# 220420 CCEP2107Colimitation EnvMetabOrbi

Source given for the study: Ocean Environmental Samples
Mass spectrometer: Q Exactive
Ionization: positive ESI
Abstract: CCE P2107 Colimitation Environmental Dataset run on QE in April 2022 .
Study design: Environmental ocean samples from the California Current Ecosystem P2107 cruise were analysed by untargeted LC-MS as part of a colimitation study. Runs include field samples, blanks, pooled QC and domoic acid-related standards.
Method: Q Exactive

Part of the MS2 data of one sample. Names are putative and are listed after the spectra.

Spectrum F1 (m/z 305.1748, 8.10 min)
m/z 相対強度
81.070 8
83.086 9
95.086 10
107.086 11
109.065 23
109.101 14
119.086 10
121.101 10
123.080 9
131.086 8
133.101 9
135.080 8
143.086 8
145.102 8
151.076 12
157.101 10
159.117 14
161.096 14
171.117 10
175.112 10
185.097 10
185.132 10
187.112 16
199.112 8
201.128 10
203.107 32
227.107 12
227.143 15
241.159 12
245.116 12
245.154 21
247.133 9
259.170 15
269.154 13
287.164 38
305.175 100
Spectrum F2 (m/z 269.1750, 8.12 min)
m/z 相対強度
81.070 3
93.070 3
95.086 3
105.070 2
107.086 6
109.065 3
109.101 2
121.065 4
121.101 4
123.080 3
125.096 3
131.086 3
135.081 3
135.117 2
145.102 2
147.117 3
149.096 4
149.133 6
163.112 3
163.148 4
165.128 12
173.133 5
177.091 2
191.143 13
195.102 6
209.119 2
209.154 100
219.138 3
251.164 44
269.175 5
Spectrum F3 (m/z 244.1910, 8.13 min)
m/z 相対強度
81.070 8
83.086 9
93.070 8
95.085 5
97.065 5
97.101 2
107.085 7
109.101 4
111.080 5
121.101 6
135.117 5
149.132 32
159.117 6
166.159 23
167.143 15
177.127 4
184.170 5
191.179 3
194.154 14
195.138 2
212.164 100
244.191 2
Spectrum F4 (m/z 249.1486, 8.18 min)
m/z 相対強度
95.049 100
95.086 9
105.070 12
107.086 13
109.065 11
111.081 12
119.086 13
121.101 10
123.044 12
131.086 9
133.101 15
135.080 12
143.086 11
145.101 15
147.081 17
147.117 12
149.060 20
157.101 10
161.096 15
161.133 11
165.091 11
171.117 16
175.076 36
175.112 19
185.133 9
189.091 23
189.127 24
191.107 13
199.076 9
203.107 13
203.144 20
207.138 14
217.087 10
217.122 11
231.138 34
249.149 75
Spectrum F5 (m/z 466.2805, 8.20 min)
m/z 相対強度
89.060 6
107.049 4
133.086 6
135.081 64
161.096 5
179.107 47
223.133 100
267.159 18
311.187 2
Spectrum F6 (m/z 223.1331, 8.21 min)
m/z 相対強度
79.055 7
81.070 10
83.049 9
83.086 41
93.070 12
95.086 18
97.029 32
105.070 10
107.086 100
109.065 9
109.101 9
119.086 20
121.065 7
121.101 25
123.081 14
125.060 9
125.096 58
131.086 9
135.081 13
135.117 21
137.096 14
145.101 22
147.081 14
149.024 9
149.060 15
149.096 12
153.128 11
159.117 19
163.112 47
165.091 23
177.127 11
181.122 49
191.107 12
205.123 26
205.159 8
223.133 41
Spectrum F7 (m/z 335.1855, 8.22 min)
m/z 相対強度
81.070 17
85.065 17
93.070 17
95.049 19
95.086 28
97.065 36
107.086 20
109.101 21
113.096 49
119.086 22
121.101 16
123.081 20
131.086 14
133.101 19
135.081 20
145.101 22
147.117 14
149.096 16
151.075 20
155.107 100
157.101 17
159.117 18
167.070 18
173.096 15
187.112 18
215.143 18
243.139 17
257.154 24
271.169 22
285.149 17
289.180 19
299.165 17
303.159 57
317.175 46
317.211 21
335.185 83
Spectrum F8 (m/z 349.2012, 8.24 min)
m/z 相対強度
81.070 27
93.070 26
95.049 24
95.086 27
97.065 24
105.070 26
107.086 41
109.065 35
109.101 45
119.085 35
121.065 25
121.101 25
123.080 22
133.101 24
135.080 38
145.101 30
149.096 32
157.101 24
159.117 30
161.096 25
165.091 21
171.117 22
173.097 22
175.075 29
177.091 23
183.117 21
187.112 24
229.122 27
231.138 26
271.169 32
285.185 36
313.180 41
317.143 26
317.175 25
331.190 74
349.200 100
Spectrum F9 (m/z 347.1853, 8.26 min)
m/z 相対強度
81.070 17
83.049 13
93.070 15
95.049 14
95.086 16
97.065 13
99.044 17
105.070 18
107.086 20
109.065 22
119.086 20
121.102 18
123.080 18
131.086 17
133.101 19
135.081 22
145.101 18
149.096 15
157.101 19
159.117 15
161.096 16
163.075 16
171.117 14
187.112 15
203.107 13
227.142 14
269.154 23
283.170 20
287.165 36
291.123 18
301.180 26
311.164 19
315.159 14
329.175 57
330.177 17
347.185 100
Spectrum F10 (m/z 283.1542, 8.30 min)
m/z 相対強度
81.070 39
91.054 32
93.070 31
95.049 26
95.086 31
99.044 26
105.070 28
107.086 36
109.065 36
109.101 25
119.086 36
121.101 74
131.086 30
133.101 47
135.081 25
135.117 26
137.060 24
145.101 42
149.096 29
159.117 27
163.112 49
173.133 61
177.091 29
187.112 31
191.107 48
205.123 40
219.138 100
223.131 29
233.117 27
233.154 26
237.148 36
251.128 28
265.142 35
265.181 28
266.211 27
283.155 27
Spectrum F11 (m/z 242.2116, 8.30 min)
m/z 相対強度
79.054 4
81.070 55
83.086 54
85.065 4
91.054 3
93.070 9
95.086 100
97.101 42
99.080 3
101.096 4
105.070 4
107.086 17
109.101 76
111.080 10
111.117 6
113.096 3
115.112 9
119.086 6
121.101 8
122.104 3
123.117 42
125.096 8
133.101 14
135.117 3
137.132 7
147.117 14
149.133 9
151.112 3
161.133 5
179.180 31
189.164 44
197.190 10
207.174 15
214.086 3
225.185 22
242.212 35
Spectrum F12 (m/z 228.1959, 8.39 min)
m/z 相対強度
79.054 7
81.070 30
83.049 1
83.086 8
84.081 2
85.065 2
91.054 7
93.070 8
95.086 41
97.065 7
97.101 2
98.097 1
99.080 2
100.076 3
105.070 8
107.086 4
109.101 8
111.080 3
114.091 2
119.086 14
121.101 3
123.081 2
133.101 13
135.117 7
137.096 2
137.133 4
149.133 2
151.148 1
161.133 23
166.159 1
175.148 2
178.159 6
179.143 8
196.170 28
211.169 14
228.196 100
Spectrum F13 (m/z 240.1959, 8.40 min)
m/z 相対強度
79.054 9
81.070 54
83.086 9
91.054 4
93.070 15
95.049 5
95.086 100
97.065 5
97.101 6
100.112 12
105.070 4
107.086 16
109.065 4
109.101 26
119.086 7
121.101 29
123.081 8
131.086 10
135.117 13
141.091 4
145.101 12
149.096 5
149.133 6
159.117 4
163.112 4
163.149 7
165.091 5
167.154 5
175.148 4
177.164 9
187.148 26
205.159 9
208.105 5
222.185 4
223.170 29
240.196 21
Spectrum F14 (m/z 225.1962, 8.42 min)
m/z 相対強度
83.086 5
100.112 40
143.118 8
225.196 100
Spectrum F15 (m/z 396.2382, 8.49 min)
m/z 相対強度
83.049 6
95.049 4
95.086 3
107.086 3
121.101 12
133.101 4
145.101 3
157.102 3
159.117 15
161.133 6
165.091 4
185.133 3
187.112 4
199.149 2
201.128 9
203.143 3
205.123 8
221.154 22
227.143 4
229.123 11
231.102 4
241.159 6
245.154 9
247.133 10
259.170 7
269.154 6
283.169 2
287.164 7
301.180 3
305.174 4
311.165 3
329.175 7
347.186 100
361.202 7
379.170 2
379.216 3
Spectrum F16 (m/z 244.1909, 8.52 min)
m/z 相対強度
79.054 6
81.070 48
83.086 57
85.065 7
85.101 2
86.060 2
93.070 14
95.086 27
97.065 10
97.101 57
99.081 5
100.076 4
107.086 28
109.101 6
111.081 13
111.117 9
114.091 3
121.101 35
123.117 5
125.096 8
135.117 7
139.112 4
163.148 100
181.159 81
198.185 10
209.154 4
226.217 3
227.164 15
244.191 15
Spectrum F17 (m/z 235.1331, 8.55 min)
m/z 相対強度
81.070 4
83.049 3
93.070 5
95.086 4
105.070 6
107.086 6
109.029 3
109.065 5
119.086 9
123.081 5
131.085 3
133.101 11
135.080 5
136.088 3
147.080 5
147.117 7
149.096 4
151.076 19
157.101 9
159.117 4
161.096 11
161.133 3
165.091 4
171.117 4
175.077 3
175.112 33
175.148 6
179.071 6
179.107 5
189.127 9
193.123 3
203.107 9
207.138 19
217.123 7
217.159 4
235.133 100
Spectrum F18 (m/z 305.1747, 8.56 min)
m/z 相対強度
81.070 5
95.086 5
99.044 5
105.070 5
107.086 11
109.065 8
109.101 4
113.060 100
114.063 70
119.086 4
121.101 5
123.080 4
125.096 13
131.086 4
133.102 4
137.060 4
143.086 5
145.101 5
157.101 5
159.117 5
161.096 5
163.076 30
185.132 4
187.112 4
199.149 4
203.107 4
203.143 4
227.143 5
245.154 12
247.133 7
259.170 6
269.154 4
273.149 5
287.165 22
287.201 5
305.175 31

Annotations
F1 (305.1748): Composition C18H25O4+; not identified further.
Fragment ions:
m/z 305.175 precursor
m/z 287.164 C18H23O3+ (loss of H2O)
m/z 269.154 C18H21O2+ (loss of 2 H2O)
m/z 259.170 C17H23O2+ (loss of CH2O2)
m/z 247.133 C15H19O3+ (loss of C3H6O)
m/z 245.154 C16H21O2+ (loss of C2H4O2)
m/z 241.159 C17H21O+ (loss of CH2O2 + H2O)
m/z 227.143 C16H19O+ (loss of C2H6O3)
m/z 227.107 C15H15O2+ (loss of C3H10O2)
m/z 203.107 C13H15O2+ (loss of C5H10O2)
m/z 201.128 C14H17O+ (loss of C4H8O3)
m/z 199.112 C14H15O+ (loss of C4H10O3)
m/z 187.112 C13H15O+ (loss of C5H10O3)
m/z 185.132 C14H17+ (loss of C4H8O4)
m/z 185.097 C13H13O+ (loss of C5H12O3)
m/z 175.112 C12H15O+ (loss of C6H10O3)
m/z 171.117 C13H15+ (loss of C5H10O4)
m/z 161.096 C11H13O+ (loss of C7H12O3)
m/z 159.117 C12H15+ (loss of C6H10O4)
m/z 157.101 C12H13+ (loss of C6H12O4)
m/z 151.076 C9H11O2+ (loss of C9H14O2)
m/z 145.102 C11H13+ (loss of C7H12O4)
m/z 143.086 C11H11+ (loss of C7H14O4)
m/z 135.080 C9H11O+ (loss of C9H14O3)
m/z 133.101 C10H13+ (loss of C8H12O4)
m/z 131.086 C10H11+ (loss of C8H14O4)
m/z 123.080 C8H11O+ (loss of C10H14O3)
m/z 121.101 C9H13+ (loss of C9H12O4)
m/z 119.086 C9H11+ (loss of C9H14O4)
m/z 109.101 C8H13+ (loss of C10H12O4)
m/z 109.065 C7H9O+ (loss of C11H16O3)
m/z 107.086 C8H11+ (loss of C10H14O4)
m/z 95.086 C7H11+
m/z 83.086 C6H11+
m/z 81.070 C6H9+
F2 (269.1750): C15H25O4+; most likely C15H24O4 as [M+H]+. No structure assigned.
Fragment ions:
m/z 269.175 precursor
m/z 251.164 C15H23O3+ (loss of H2O)
m/z 209.154 C13H21O2+ (loss of C2H4O2)
m/z 195.102 C11H15O3+ (loss of C4H10O)
m/z 191.143 C13H19O+ (loss of C2H6O3)
m/z 173.133 C13H17+ (loss of C2H8O4)
m/z 165.128 C11H17O+ (loss of C4H8O3)
m/z 163.148 C12H19+ (loss of C3H6O4)
m/z 149.133 C11H17+ (loss of C4H8O4)
m/z 121.101 C9H13+ (loss of C6H12O4)
m/z 121.065 C8H9O+ (loss of C7H16O3)
m/z 107.086 C8H11+ (loss of C7H14O4)
F3 (244.1910): Composition C13H26NO3+; not identified further.
Fragment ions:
m/z 244.191 precursor
m/z 212.164 C12H22NO2+ (loss of CH4O)
m/z 194.154 C12H20NO+ (loss of CH6O2)
m/z 184.170 C11H22NO+ (loss of C2H4O2)
m/z 177.127 C12H17O+ (loss of CH9NO2)
m/z 167.143 C11H19O+ (loss of C2H7NO2)
m/z 166.159 C11H20N+ (loss of C2H6O3)
m/z 159.117 C12H15+ (loss of CH11NO3)
m/z 149.132 C11H17+ (loss of C2H9NO3)
m/z 135.117 C10H15+ (loss of C3H11NO3)
m/z 121.101 C9H13+ (loss of C4H13NO3)
m/z 111.080 C7H11O+ (loss of C6H15NO2)
m/z 107.085 C8H11+ (loss of C5H15NO3)
m/z 97.065 C6H9O+ (loss of C7H17NO2)
m/z 95.085 C7H11+ (loss of C6H15NO3)
m/z 93.070 C7H9+ (loss of C6H17NO3)
m/z 83.086 C6H11+ (loss of C7H15NO3)
m/z 81.070 C6H9+ (loss of C7H17NO3)
F4 (249.1486): Composition C15H21O3+; not identified further.
Fragment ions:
m/z 249.149 precursor
m/z 231.138 C15H19O2+ (loss of H2O)
m/z 217.122 C14H17O2+ (loss of CH4O)
m/z 207.138 C13H19O2+ (loss of C2H2O)
m/z 203.144 C14H19O+ (loss of CH2O2)
m/z 203.107 C13H15O2+ (loss of C2H6O)
m/z 191.107 C12H15O2+ (loss of C3H6O)
m/z 189.127 C13H17O+ (loss of C2H4O2)
m/z 189.091 C12H13O2+ (loss of C3H8O)
m/z 185.133 C14H17+ (loss of CH2O2 + H2O)
m/z 175.112 C12H15O+ (loss of C3H6O2)
m/z 175.076 C11H11O2+ (loss of C4H10O)
m/z 171.117 C13H15+ (loss of C2H6O3)
m/z 165.091 C10H13O2+ (loss of C5H8O)
m/z 161.133 C12H17+ (loss of C3H4O3)
m/z 161.096 C11H13O+ (loss of C4H8O2)
m/z 157.101 C12H13+ (loss of C3H8O3)
m/z 149.060 C9H9O2+ (loss of C6H12O)
m/z 147.117 C11H15+ (loss of C4H6O3)
m/z 147.081 C10H11O+ (loss of C5H10O2)
m/z 145.101 C11H13+ (loss of C4H8O3)
m/z 143.086 C11H11+ (loss of C4H10O3)
m/z 135.080 C9H11O+ (loss of C6H10O2)
m/z 133.101 C10H13+ (loss of C5H8O3)
m/z 131.086 C10H11+ (loss of C5H10O3)
m/z 123.044 C7H7O2+ (loss of C8H14O)
m/z 121.101 C9H13+ (loss of C6H8O3)
m/z 119.086 C9H11+ (loss of C6H10O3)
m/z 111.081 C7H11O+ (loss of C8H10O2)
m/z 109.065 C7H9O+ (loss of C8H12O2)
m/z 107.086 C8H11+ (loss of C7H10O3)
m/z 105.070 C8H9+ (loss of C7H12O3)
m/z 95.086 C7H11+ (loss of C8H10O3)
m/z 95.049 C6H7O+ (loss of C9H14O2)
F5 (466.2805): C25H40NO7+; most likely C25H36O7 as [M+NH4]+. No structure assigned. Likely class: Benzene and substituted derivatives.
Fragment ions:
m/z 267.159 C15H23O4+ (loss of C10H17NO3)
m/z 223.133 C13H19O3+
m/z 179.107 C11H15O2+
m/z 161.096 C11H13O+
m/z 135.081 C9H11O+
m/z 107.049 C7H7O+
Chance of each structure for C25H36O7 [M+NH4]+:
CC(C)(c1ccc(OCCOCCO)cc1)c1ccc(OCCOCCOCCO)cc1 (in silico) 0.21
other 0.79
F6 (223.1331): Composition C13H19O3+; not identified further. May be an in-source fragment of F5.
Fragment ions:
m/z 223.133 precursor
m/z 205.123 C13H17O2+ (loss of H2O)
m/z 191.107 C12H15O2+ (loss of CH4O)
m/z 181.122 C11H17O2+ (loss of C2H2O)
m/z 177.127 C12H17O+ (loss of CH2O2)
m/z 165.091 C10H13O2+ (loss of C3H6O)
m/z 163.112 C11H15O+ (loss of C2H4O2)
m/z 159.117 C12H15+ (loss of CH2O2 + H2O)
m/z 153.128 C10H17O+ (loss of C3H2O2)
m/z 149.096 C10H13O+ (loss of C3H6O2)
m/z 149.060 C9H9O2+ (loss of C4H10O)
m/z 147.081 C10H11O+ (loss of C3H8O2)
m/z 145.101 C11H13+ (loss of C2H6O3)
m/z 137.096 C9H13O+ (loss of C4H6O2)
m/z 135.117 C10H15+ (loss of C3H4O3)
m/z 135.081 C9H11O+ (loss of C4H8O2)
m/z 131.086 C10H11+ (loss of C3H8O3)
m/z 125.096 C8H13O+ (loss of C5H6O2)
m/z 125.060 C7H9O2+ (loss of C6H10O)
m/z 123.081 C8H11O+ (loss of C5H8O2)
m/z 121.101 C9H13+ (loss of C4H6O3)
m/z 121.065 C8H9O+ (loss of C5H10O2)
m/z 119.086 C9H11+ (loss of C4H8O3)
m/z 109.101 C8H13+ (loss of C5H6O3)
m/z 109.065 C7H9O+ (loss of C6H10O2)
m/z 107.086 C8H11+ (loss of C5H8O3)
m/z 105.070 C8H9+ (loss of C5H10O3)
m/z 97.029 C5H5O2+ (loss of C8H14O)
m/z 95.086 C7H11+ (loss of C6H8O3)
m/z 93.070 C7H9+ (loss of C6H10O3)
m/z 83.086 C6H11+ (loss of C7H8O3)
m/z 83.049 C5H7O+ (loss of C8H12O2)
m/z 81.070 C6H9+ (loss of C7H10O3)
m/z 79.055 C6H7+ (loss of C7H12O3)
F7 (335.1855): Composition C19H27O5+; not identified further.
Fragment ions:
m/z 335.185 precursor
m/z 317.175 C19H25O4+ (loss of H2O)
m/z 303.159 C18H23O4+ (loss of CH4O)
m/z 299.165 C19H23O3+ (loss of 2 H2O)
m/z 289.180 C18H25O3+ (loss of CH2O2)
m/z 285.149 C18H21O3+ (loss of CH6O2)
m/z 271.169 C18H23O2+ (loss of CH2O2 + H2O)
m/z 257.154 C17H21O2+ (loss of C2H6O3)
m/z 243.139 C16H19O2+ (loss of C3H8O3)
m/z 215.143 C15H19O+ (loss of C4H8O4)
m/z 187.112 C13H15O+ (loss of C6H12O4)
m/z 173.096 C12H13O+ (loss of C7H14O4)
m/z 167.070 C9H11O3+ (loss of C10H16O2)
m/z 159.117 C12H15+ (loss of C7H12O5)
m/z 157.101 C12H13+ (loss of C7H14O5)
m/z 155.107 C9H15O2+ (loss of C10H12O3)
m/z 151.075 C9H11O2+ (loss of C10H16O3)
m/z 149.096 C10H13O+ (loss of C9H14O4)
m/z 147.117 C11H15+ (loss of C8H12O5)
m/z 145.101 C11H13+ (loss of C8H14O5)
m/z 135.081 C9H11O+
m/z 133.101 C10H13+
m/z 131.086 C10H11+
m/z 123.081 C8H11O+
m/z 121.101 C9H13+
m/z 119.086 C9H11+
m/z 113.096 C7H13O+
m/z 109.101 C8H13+
m/z 107.086 C8H11+
m/z 97.065 C6H9O+
m/z 95.086 C7H11+
m/z 95.049 C6H7O+
m/z 93.070 C7H9+
m/z 85.065 C5H9O+
m/z 81.070 C6H9+
F8 (349.2012): C20H29O5+; most likely C20H28O5 as [M+H]+. No structure assigned.
Fragment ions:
m/z 349.200 precursor
m/z 331.190 C20H27O4+ (loss of H2O)
m/z 317.175 C19H25O4+ (loss of CH4O)
m/z 313.180 C20H25O3+ (loss of 2 H2O)
m/z 285.185 C19H25O2+ (loss of CH2O2 + H2O)
m/z 271.169 C18H23O2+ (loss of C2H6O3)
m/z 231.138 C15H19O2+ (loss of C5H10O3)
m/z 229.122 C15H17O2+ (loss of C5H12O3)
m/z 187.112 C13H15O+ (loss of C7H14O4)
m/z 183.117 C14H15+ (loss of C6H14O5)
m/z 177.091 C11H13O2+ (loss of C9H16O3)
m/z 175.075 C11H11O2+ (loss of C9H18O3)
m/z 173.097 C12H13O+ (loss of C8H16O4)
m/z 171.117 C13H15+ (loss of C7H14O5)
m/z 165.091 C10H13O2+ (loss of C10H16O3)
m/z 161.096 C11H13O+ (loss of C9H16O4)
m/z 159.117 C12H15+ (loss of C8H14O5)
m/z 157.101 C12H13+ (loss of C8H16O5)
m/z 149.096 C10H13O+
m/z 145.101 C11H13+
m/z 135.080 C9H11O+
m/z 133.101 C10H13+
m/z 123.080 C8H11O+
m/z 121.101 C9H13+
m/z 121.065 C8H9O+
m/z 119.085 C9H11+
m/z 109.101 C8H13+
m/z 109.065 C7H9O+
m/z 107.086 C8H11+
m/z 105.070 C8H9+
m/z 97.065 C6H9O+
m/z 95.086 C7H11+
m/z 95.049 C6H7O+
m/z 93.070 C7H9+
m/z 81.070 C6H9+
Chance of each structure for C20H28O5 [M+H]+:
CC1=CCCC2(C)OC3C(C)(CCC2O)OC32OC(=O)C(C)=C2CC1 0.04
CC1=CC2C(C(O)C(O)C(C)=CC34OC3(CC(C)C4O)C1=O)C2(C)C 0.03
CC1=CC(OO)CC(C)=CC2OC(=O)C(C)=C2CCC2(C)OC2CC1 0.03
CC1=CC2OC(=O)C(C)=C2CCC2(C)OC2CCC(C)(OO)C=CC1 0.03
other 0.87
F9 (347.1853): Composition C20H27O5+; not identified further.
Fragment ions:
m/z 347.185 precursor
m/z 329.175 C20H25O4+ (loss of H2O)
m/z 315.159 C19H23O4+ (loss of CH4O)
m/z 311.164 C20H23O3+ (loss of 2 H2O)
m/z 301.180 C19H25O3+ (loss of CH2O2)
m/z 291.123 C16H19O5+ (loss of C4H8)
m/z 287.165 C18H23O3+ (loss of C2H4O2)
m/z 283.170 C19H23O2+ (loss of CH2O2 + H2O)
m/z 269.154 C18H21O2+ (loss of C2H6O3)
m/z 227.142 C16H19O+ (loss of C4H8O4)
m/z 203.107 C13H15O2+ (loss of C7H12O3)
m/z 187.112 C13H15O+ (loss of C7H12O4)
m/z 171.117 C13H15+ (loss of C7H12O5)
m/z 163.075 C10H11O2+ (loss of C10H16O3)
m/z 161.096 C11H13O+ (loss of C9H14O4)
m/z 159.117 C12H15+ (loss of C8H12O5)
m/z 157.101 C12H13+ (loss of C8H14O5)
m/z 149.096 C10H13O+ (loss of C10H14O4)
m/z 145.101 C11H13+
m/z 135.081 C9H11O+
m/z 133.101 C10H13+
m/z 131.086 C10H11+
m/z 123.080 C8H11O+
m/z 121.102 C9H13+
m/z 119.086 C9H11+
m/z 109.065 C7H9O+
m/z 107.086 C8H11+
m/z 105.070 C8H9+
m/z 99.044 C5H7O2+
m/z 97.065 C6H9O+
m/z 95.086 C7H11+
m/z 95.049 C6H7O+
m/z 93.070 C7H9+
m/z 83.049 C5H7O+
m/z 81.070 C6H9+
F10 (283.1542): C15H23O5+; most likely C15H22O5 as [M+H]+. No structure assigned.
Fragment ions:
m/z 283.155 precursor
m/z 251.128 C14H19O4+ (loss of CH4O)
m/z 233.117 C14H17O3+ (loss of CH6O2)
m/z 219.138 C14H19O2+ (loss of CH2O2 + H2O)
m/z 205.123 C13H17O2+ (loss of C2H6O3)
m/z 191.107 C12H15O2+ (loss of C3H8O3)
m/z 187.112 C13H15O+ (loss of C2H8O4)
m/z 177.091 C11H13O2+ (loss of C4H10O3)
m/z 173.133 C13H17+ (loss of C2H6O5)
m/z 163.112 C11H15O+ (loss of C4H8O4)
m/z 159.117 C12H15+ (loss of C3H8O5)
m/z 149.096 C10H13O+ (loss of C5H10O4)
m/z 145.101 C11H13+ (loss of C4H10O5)
m/z 137.060 C8H9O2+ (loss of C7H14O3)
m/z 135.117 C10H15+ (loss of C5H8O5)
m/z 135.081 C9H11O+ (loss of C6H12O4)
m/z 133.101 C10H13+ (loss of C5H10O5)
m/z 131.086 C10H11+ (loss of C5H12O5)
m/z 121.101 C9H13+ (loss of C6H10O5)
m/z 119.086 C9H11+ (loss of C6H12O5)
m/z 109.101 C8H13+ (loss of C7H10O5)
m/z 109.065 C7H9O+ (loss of C8H14O4)
m/z 107.086 C8H11+ (loss of C7H12O5)
m/z 105.070 C8H9+ (loss of C7H14O5)
m/z 99.044 C5H7O2+ (loss of C10H16O3)
m/z 95.086 C7H11+ (loss of C8H12O5)
m/z 95.049 C6H7O+ (loss of C9H16O4)
m/z 93.070 C7H9+ (loss of C8H14O5)
m/z 91.054 C7H7+ (loss of C8H16O5)
m/z 81.070 C6H9+
F11 (242.2116): Composition C14H28NO2+; not identified further.
Fragment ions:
m/z 242.212 precursor
m/z 225.185 C14H25O2+ (loss of NH3)
m/z 207.174 C14H23O+ (loss of H2O + NH3)
m/z 197.190 C13H25O+ (loss of CH3NO)
m/z 189.164 C14H21+ (loss of 2 H2O + NH3)
m/z 179.180 C13H23+ (loss of CH5NO2)
m/z 161.133 C12H17+ (loss of C2H11NO2)
m/z 149.133 C11H17+ (loss of C3H11NO2)
m/z 147.117 C11H15+ (loss of C3H13NO2)
m/z 137.132 C10H17+ (loss of C4H11NO2)
m/z 133.101 C10H13+ (loss of C4H15NO2)
m/z 125.096 C8H13O+ (loss of C6H15NO)
m/z 123.117 C9H15+ (loss of C5H13NO2)
m/z 121.101 C9H13+ (loss of C5H15NO2)
m/z 119.086 C9H11+ (loss of C5H17NO2)
m/z 115.112 C7H15O+ (loss of C7H13NO)
m/z 111.117 C8H15+ (loss of C6H13NO2)
m/z 111.080 C7H11O+ (loss of C7H17NO)
m/z 109.101 C8H13+ (loss of C6H15NO2)
m/z 107.086 C8H11+ (loss of C6H17NO2)
m/z 105.070 C8H9+ (loss of C6H19NO2)
m/z 101.096 C6H13O+ (loss of C8H15NO)
m/z 97.101 C7H13+ (loss of C7H15NO2)
m/z 95.086 C7H11+ (loss of C7H17NO2)
m/z 93.070 C7H9+ (loss of C7H19NO2)
m/z 85.065 C5H9O+ (loss of C9H19NO)
m/z 83.086 C6H11+ (loss of C8H17NO2)
m/z 81.070 C6H9+ (loss of C8H19NO2)
m/z 79.054 C6H7+ (loss of C8H21NO2)
F12 (228.1959): C13H26NO2+; most likely C13H25NO2 as [M+H]+. No structure assigned.
Fragment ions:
m/z 228.196 precursor
m/z 211.169 C13H23O2+ (loss of NH3)
m/z 196.170 C12H22NO+ (loss of CH4O)
m/z 179.143 C12H19O+ (loss of CH7NO)
m/z 178.159 C12H20N+ (loss of CH6O2)
m/z 161.133 C12H17+ (loss of CH9NO2)
m/z 149.133 C11H17+ (loss of C2H9NO2)
m/z 137.133 C10H17+ (loss of C3H9NO2)
m/z 135.117 C10H15+ (loss of C3H11NO2)
m/z 133.101 C10H13+ (loss of C3H13NO2)
m/z 123.081 C8H11O+ (loss of C5H15NO)
m/z 121.101 C9H13+ (loss of C4H13NO2)
m/z 119.086 C9H11+ (loss of C4H15NO2)
m/z 114.091 C6H12NO+ (loss of C7H14O)
m/z 111.080 C7H11O+ (loss of C6H15NO)
m/z 109.101 C8H13+ (loss of C5H13NO2)
m/z 107.086 C8H11+ (loss of C5H15NO2)
m/z 105.070 C8H9+ (loss of C5H17NO2)
m/z 100.076 C5H10NO+ (loss of C8H16O)
m/z 99.080 C6H11O+ (loss of C7H15NO)
m/z 97.101 C7H13+ (loss of C6H13NO2)
m/z 97.065 C6H9O+ (loss of C7H17NO)
m/z 95.086 C7H11+ (loss of C6H15NO2)
m/z 93.070 C7H9+ (loss of C6H17NO2)
m/z 91.054 C7H7+ (loss of C6H19NO2)
m/z 84.081 C5H10N+ (loss of C8H16O2)
m/z 83.086 C6H11+ (loss of C7H15NO2)
m/z 81.070 C6H9+ (loss of C7H17NO2)
m/z 79.054 C6H7+ (loss of C7H19NO2)
F13 (240.1959): Composition C14H26NO2+; not identified further.
Fragment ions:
m/z 240.196 precursor
m/z 223.170 C14H23O2+ (loss of NH3)
m/z 205.159 C14H21O+ (loss of H2O + NH3)
m/z 187.148 C14H19+ (loss of 2 H2O + NH3)
m/z 177.164 C13H21+ (loss of CH5NO2)
m/z 163.149 C12H19+ (loss of C2H7NO2)
m/z 163.112 C11H15O+ (loss of C3H11NO)
m/z 149.133 C11H17+ (loss of C3H9NO2)
m/z 145.101 C11H13+ (loss of C3H13NO2)
m/z 141.091 C8H13O2+ (loss of C6H13N)
m/z 135.117 C10H15+ (loss of C4H11NO2)
m/z 131.086 C10H11+ (loss of C4H15NO2)
m/z 123.081 C8H11O+ (loss of C6H15NO)
m/z 121.101 C9H13+ (loss of C5H13NO2)
m/z 119.086 C9H11+ (loss of C5H15NO2)
m/z 109.101 C8H13+ (loss of C6H13NO2)
m/z 109.065 C7H9O+ (loss of C7H17NO)
m/z 107.086 C8H11+ (loss of C6H15NO2)
m/z 97.101 C7H13+ (loss of C7H13NO2)
m/z 97.065 C6H9O+ (loss of C8H17NO)
m/z 95.086 C7H11+ (loss of C7H15NO2)
m/z 95.049 C6H7O+ (loss of C8H19NO)
m/z 93.070 C7H9+ (loss of C7H17NO2)
m/z 91.054 C7H7+ (loss of C7H19NO2)
m/z 83.086 C6H11+ (loss of C8H15NO2)
m/z 81.070 C6H9+ (loss of C8H17NO2)
m/z 79.054 C6H7+ (loss of C8H19NO2)
F14 (225.1962): Best structure, with high confidence: Dicyclohexylurea, O=C(NC1CCCCC1)NC1CCCCC1 (C13H24N2O, [M+H]+).
Fragment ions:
m/z 225.196 precursor
m/z 143.118 C7H15N2O+ (*NC(=O)NC1CCCCC1)
m/z 100.112 C6H14N+ (*NC1CCCCC1)
m/z 83.086 C6H11+ (*C1CCCCC1)
Chance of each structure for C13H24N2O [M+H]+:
Dicyclohexylurea, O=C(NC1CCCCC1)NC1CCCCC1 0.98
other 0.02
F15 (396.2382): C21H34NO6+; most likely C21H30O6 as [M+NH4]+. No structure assigned.
Fragment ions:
m/z 361.202 C21H29O5+ (loss of H2O + NH3)
m/z 347.186 C20H27O5+ (loss of CH7NO)
m/z 329.175 C20H25O4+ (loss of CH9NO2)
m/z 287.164 C18H23O3+ (loss of C3H11NO3)
m/z 269.154 C18H21O2+ (loss of C3H13NO4)
m/z 259.170 C17H23O2+ (loss of C4H11NO4)
m/z 247.133 C15H19O3+ (loss of C6H15NO3)
m/z 245.154 C16H21O2+ (loss of C5H13NO4)
m/z 221.154 C14H21O2+ (loss of C7H13NO4)
m/z 205.123 C13H17O2+ (loss of C8H17NO4)
m/z 201.128 C14H17O+ (loss of C7H17NO5)
m/z 165.091 C10H13O2+
m/z 161.133 C12H17+
m/z 159.117 C12H15+
m/z 121.101 C9H13+
m/z 83.049 C5H7O+
F16 (244.1909): Composition C13H26NO3+; not identified further.
Fragment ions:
m/z 244.191 precursor
m/z 227.164 C13H23O3+ (loss of NH3)
m/z 198.185 C12H24NO+ (loss of CH2O2)
m/z 181.159 C12H21O+ (loss of CH5NO2)
m/z 163.148 C12H19+ (loss of CH7NO3)
m/z 139.112 C9H15O+ (loss of C4H11NO2)
m/z 135.117 C10H15+ (loss of C3H11NO3)
m/z 125.096 C8H13O+ (loss of C5H13NO2)
m/z 123.117 C9H15+ (loss of C4H11NO3)
m/z 121.101 C9H13+ (loss of C4H13NO3)
m/z 111.117 C8H15+ (loss of C5H11NO3)
m/z 111.081 C7H11O+ (loss of C6H15NO2)
m/z 109.101 C8H13+ (loss of C5H13NO3)
m/z 107.086 C8H11+ (loss of C5H15NO3)
m/z 99.081 C6H11O+ (loss of C7H15NO2)
m/z 97.101 C7H13+ (loss of C6H13NO3)
m/z 97.065 C6H9O+ (loss of C7H17NO2)
m/z 95.086 C7H11+ (loss of C6H15NO3)
m/z 93.070 C7H9+ (loss of C6H17NO3)
m/z 85.065 C5H9O+ (loss of C8H17NO2)
m/z 83.086 C6H11+ (loss of C7H15NO3)
m/z 81.070 C6H9+ (loss of C7H17NO3)
m/z 79.054 C6H7+ (loss of C7H19NO3)
F17 (235.1331): Composition C14H19O3+; not identified further.
Fragment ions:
m/z 235.133 precursor
m/z 217.123 C14H17O2+ (loss of H2O)
m/z 207.138 C13H19O2+ (loss of CO)
m/z 203.107 C13H15O2+ (loss of CH4O)
m/z 193.123 C12H17O2+ (loss of C2H2O)
m/z 189.127 C13H17O+ (loss of CH2O2)
m/z 179.107 C11H15O2+ (loss of C3H4O)
m/z 179.071 C10H11O3+ (loss of C4H8)
m/z 175.112 C12H15O+ (loss of C2H4O2)
m/z 171.117 C13H15+ (loss of CH2O2 + H2O)
m/z 165.091 C10H13O2+ (loss of C4H6O)
m/z 161.133 C12H17+ (loss of C2H2O3)
m/z 161.096 C11H13O+ (loss of C3H6O2)
m/z 159.117 C12H15+ (loss of C2H4O3)
m/z 157.101 C12H13+ (loss of C2H6O3)
m/z 151.076 C9H11O2+ (loss of C5H8O)
m/z 149.096 C10H13O+ (loss of C4H6O2)
m/z 147.117 C11H15+ (loss of C3H4O3)
m/z 147.080 C10H11O+ (loss of C4H8O2)
m/z 135.080 C9H11O+ (loss of C5H8O2)
m/z 133.101 C10H13+ (loss of C4H6O3)
m/z 131.085 C10H11+ (loss of C4H8O3)
m/z 123.081 C8H11O+ (loss of C6H8O2)
m/z 119.086 C9H11+ (loss of C5H8O3)
m/z 109.065 C7H9O+ (loss of C7H10O2)
m/z 109.029 C6H5O2+ (loss of C8H14O)
m/z 107.086 C8H11+ (loss of C6H8O3)
m/z 105.070 C8H9+ (loss of C6H10O3)
m/z 95.086 C7H11+ (loss of C7H8O3)
m/z 93.070 C7H9+ (loss of C7H10O3)
m/z 83.049 C5H7O+ (loss of C9H12O2)
m/z 81.070 C6H9+ (loss of C8H10O3)
F18 (305.1747): Composition C18H25O4+; not identified further.
Fragment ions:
m/z 305.175 precursor
m/z 287.165 C18H23O3+ (loss of H2O)
m/z 273.149 C17H21O3+ (loss of CH4O)
m/z 269.154 C18H21O2+ (loss of 2 H2O)
m/z 259.170 C17H23O2+ (loss of CH2O2)
m/z 247.133 C15H19O3+ (loss of C3H6O)
m/z 245.154 C16H21O2+ (loss of C2H4O2)
m/z 227.143 C16H19O+ (loss of C2H6O3)
m/z 203.107 C13H15O2+ (loss of C5H10O2)
m/z 199.149 C15H19+ (loss of C3H6O4)
m/z 187.112 C13H15O+ (loss of C5H10O3)
m/z 163.076 C10H11O2+ (loss of C8H14O2)
m/z 161.096 C11H13O+ (loss of C7H12O3)
m/z 159.117 C12H15+ (loss of C6H10O4)
m/z 157.101 C12H13+ (loss of C6H12O4)
m/z 145.101 C11H13+ (loss of C7H12O4)
m/z 143.086 C11H11+ (loss of C7H14O4)
m/z 133.102 C10H13+ (loss of C8H12O4)
m/z 125.096 C8H13O+ (loss of C10H12O3)
m/z 123.080 C8H11O+ (loss of C10H14O3)
m/z 121.101 C9H13+ (loss of C9H12O4)
m/z 119.086 C9H11+ (loss of C9H14O4)
m/z 113.060 C6H9O2+ (loss of C12H16O2)
m/z 109.065 C7H9O+ (loss of C11H16O3)
m/z 107.086 C8H11+ (loss of C10H14O4)
m/z 105.070 C8H9+
m/z 99.044 C5H7O2+
m/z 95.086 C7H11+
m/z 81.070 C6H9+
